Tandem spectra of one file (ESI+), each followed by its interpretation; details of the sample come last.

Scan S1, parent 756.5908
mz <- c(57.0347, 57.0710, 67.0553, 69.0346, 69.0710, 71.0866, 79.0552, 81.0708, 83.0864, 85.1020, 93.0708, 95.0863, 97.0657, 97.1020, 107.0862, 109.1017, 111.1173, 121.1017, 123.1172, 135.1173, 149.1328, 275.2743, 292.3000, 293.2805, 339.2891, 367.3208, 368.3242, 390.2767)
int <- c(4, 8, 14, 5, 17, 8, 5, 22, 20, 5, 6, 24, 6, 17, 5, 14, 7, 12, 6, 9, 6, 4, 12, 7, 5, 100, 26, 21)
ion <- c(NA, "C4H9+", "C5H7+", "C4H5O+", "C5H9+", "C5H11+", "C6H7+", "C6H9+", "C6H11+", "C6H13+", "C7H9+", "C7H11+", "C6H9O+", "C7H13+", "C8H11+", "C8H13+", "C8H15+", "C9H13+", "C9H15+", "C10H15+", "C11H17+", NA, "C20H38N+", NA, "C21H39O3+", "C23H43O3+", NA, "C20H41NO4P+")
Result: C43H83NO7P+; most likely C43H82NO7P as [M+H]+. No structure assigned. Class: Glycerophospholipids. Confidence 0.98. Elutes at 757 s.

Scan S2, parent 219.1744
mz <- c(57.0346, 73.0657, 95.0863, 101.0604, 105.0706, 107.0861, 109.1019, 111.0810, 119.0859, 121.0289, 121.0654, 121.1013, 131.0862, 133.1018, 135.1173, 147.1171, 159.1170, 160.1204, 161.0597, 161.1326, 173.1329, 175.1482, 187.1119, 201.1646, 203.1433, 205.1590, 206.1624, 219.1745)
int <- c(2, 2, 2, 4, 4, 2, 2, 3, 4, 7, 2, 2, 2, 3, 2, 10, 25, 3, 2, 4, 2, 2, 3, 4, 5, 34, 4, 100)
ion <- c("C3H5O+", "C4H9O+", "C7H11+", NA, "C8H9+", "C8H11+", "C8H13+", "C7H11O+", "C9H11+", NA, "C8H9O+ (loss of C7H14)", "C9H13+ (loss of C6H10O)", "C10H11+ (loss of C5H12O)", "C10H13+ (loss of C5H10O)", "C10H15+ (loss of C5H8O)", "C11H15+ (loss of C4H8O)", "C12H15+ (loss of C3H8O)", NA, NA, "C12H17+ (loss of C3H6O)", "C13H17+ (loss of C2H6O)", "C13H19+ (loss of C2H4O)", NA, "C15H21+ (loss of H2O)", "C14H19O+ (loss of CH4)", "C14H21O+ (loss of CH2)", NA, "C15H23O+ (precursor)")
Result: Ion formula C15H23O+; adduct and structure open. Confidence 1.00. Elutes at 758 s.

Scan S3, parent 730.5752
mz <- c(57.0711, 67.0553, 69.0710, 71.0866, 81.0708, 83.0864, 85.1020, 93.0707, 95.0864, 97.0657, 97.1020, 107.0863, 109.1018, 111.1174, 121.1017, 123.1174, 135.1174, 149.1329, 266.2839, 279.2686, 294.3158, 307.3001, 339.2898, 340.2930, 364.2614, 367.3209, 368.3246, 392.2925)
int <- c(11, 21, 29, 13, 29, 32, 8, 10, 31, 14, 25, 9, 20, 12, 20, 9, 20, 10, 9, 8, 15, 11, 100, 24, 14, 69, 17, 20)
ion <- c("C4H9+", "C5H7+", "C5H9+", "C5H11+", "C6H9+", "C6H11+", "C6H13+", "C7H9+", "C7H11+", "C6H9O+", "C7H13+", "C8H11+", "C8H13+", "C8H15+", "C9H13+", "C9H15+", "C10H15+", "C11H17+", NA, "C19H35O+", "C20H40N+", "C21H39O+", "C21H39O3+", NA, "C18H39NO4P+", "C23H43O3+", NA, "C20H43NO4P+")
Result: Ion formula C41H81NO7P+; adduct and structure open. Class: Glycerophospholipids. Confidence 1.00. Elutes at 759 s.

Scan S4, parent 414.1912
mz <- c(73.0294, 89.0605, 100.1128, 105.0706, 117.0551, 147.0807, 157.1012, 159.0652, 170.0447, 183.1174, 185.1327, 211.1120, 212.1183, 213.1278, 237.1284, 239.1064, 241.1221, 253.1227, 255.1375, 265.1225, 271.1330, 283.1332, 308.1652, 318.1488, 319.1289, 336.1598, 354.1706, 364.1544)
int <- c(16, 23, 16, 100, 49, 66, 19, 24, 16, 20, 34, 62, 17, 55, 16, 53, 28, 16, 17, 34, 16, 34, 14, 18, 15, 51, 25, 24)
ion <- c("C3H5O2+", NA, "C6H14N+", "C8H9+", "C5H9O3+", "C10H11O+", "C12H13+", "C7H11O4+", "C7H8NO4+", "C14H15+", "C14H17+", "C15H15O+", NA, "C15H17O+", "C17H17O+", NA, NA, "C17H17O2+", NA, "C18H17O2+", "C17H19O3+", "C18H19O3+", "C20H22NO2+", "C21H20NO2+ (loss of C2H8O4)", NA, "C21H22NO3+ (loss of C2H6O3)", "C21H24NO4+ (loss of C2H4O2)", "C22H22NO4+ (loss of CH6O2)")
Result: C23H28NO6+; most likely C23H27NO6 as [M+H]+. No structure assigned. Confidence 0.94. Elutes at 764 s.

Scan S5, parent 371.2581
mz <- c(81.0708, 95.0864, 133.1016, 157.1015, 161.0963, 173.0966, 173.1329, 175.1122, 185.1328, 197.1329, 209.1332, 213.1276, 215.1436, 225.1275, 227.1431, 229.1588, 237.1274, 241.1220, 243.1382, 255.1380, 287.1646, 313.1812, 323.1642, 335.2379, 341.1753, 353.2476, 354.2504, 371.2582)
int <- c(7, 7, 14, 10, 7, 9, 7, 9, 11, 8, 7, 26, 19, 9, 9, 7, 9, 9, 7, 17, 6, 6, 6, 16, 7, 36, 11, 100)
ion <- c("C6H9+", "C7H11+", "C10H13+", "C12H13+", "C11H13O+", "C12H13O+", "C13H17+", "C12H15O+", "C14H17+", "C15H17+", "C16H17+", "C15H17O+", "C15H19O+", "C16H17O+", "C16H19O+", "C16H21O+", NA, NA, "C16H19O2+", "C17H19O2+", "C18H23O3+ (loss of C6H12)", "C20H25O3+ (loss of C4H10)", NA, "C24H31O+ (loss of 2 H2O)", NA, "C24H33O2+ (loss of H2O)", NA, "C24H35O3+ (precursor)")
Result: Ion formula C24H35O3+; adduct and structure open. Possibly formed in the source. Confidence 0.99. Elutes at 764 s.

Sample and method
Organism or sample type: Fusarium fujikuroi
Mass spectrometer: Q Exactive
Treatment: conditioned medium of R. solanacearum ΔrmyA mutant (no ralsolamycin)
Medium: low-nitrogen ICI medium (6 mM NH4NO3)
Material: culture extract
Study: Fusarium
Keywords: Co-Culture 10% ICI 100% ICI
